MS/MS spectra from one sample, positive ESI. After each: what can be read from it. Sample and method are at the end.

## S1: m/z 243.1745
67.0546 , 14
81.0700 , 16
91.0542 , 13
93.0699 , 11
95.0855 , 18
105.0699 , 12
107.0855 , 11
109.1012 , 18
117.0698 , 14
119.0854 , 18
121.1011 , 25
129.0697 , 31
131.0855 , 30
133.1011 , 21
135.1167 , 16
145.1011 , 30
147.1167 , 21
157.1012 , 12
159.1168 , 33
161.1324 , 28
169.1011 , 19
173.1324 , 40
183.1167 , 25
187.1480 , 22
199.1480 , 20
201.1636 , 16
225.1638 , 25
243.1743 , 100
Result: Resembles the [M+H-H2O]+ spectrum of FA 20:5;O (m/z 301.2162); the precursor differs by -C3H6O. Ion formula C17H23O+. The link is tentative. Retention 404 s.

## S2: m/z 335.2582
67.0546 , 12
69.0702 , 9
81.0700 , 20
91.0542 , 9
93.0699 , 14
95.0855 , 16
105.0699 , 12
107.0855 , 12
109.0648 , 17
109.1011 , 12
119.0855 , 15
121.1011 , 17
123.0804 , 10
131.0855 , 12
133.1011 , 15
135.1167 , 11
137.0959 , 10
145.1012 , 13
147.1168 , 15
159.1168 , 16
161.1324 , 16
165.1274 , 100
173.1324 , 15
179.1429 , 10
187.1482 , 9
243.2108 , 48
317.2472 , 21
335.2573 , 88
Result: Peaks explained: 317.2472 C21H33O2+, 165.1274 C11H17O+, 161.1324 C12H17+, 121.1011 C9H13+, 109.0648 C7H9O+, 81.0700 C6H9+. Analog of FA 18:4; mass difference +58.0419, +C3H6O. Ion C21H35O3+, neutral C21H34O3. The formula is firmer than the structure. Retention 404 s.

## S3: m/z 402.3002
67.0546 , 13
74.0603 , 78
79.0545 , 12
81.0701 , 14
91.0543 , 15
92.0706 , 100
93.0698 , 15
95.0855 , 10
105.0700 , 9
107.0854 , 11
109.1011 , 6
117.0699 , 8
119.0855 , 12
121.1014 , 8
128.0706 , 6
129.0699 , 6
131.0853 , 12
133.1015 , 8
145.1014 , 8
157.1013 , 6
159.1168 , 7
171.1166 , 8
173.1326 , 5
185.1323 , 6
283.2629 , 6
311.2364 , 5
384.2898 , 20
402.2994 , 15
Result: Ion formula C25H40NO3+; adduct and structure open. Retention 401 s.

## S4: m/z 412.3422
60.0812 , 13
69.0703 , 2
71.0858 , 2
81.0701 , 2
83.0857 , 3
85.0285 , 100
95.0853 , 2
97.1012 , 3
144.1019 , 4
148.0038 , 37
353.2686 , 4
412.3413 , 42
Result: Fragments are those of a acylcarnitine. Mass fits CAR 17:1, C24H45NO4, as [M+H]+. Retention 401 s.

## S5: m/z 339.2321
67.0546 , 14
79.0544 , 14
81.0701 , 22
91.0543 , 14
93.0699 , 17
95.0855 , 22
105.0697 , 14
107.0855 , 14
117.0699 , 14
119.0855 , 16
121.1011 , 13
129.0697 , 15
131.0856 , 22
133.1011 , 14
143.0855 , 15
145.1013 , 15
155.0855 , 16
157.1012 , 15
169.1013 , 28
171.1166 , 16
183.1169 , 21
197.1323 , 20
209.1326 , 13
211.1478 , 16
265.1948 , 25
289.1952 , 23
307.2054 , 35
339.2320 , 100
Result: Peaks explained: 307.2054 C22H27O+, 289.1952 C22H25+, 265.1948 C20H25+, 169.1013 C13H13+, 131.0856 C10H11+, 81.0701 C6H9+. Ion formula C23H31O2+; adduct and structure open. Retention 404 s.

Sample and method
Source given for the study: environmental samples
Acquired on: Q Exactive
Run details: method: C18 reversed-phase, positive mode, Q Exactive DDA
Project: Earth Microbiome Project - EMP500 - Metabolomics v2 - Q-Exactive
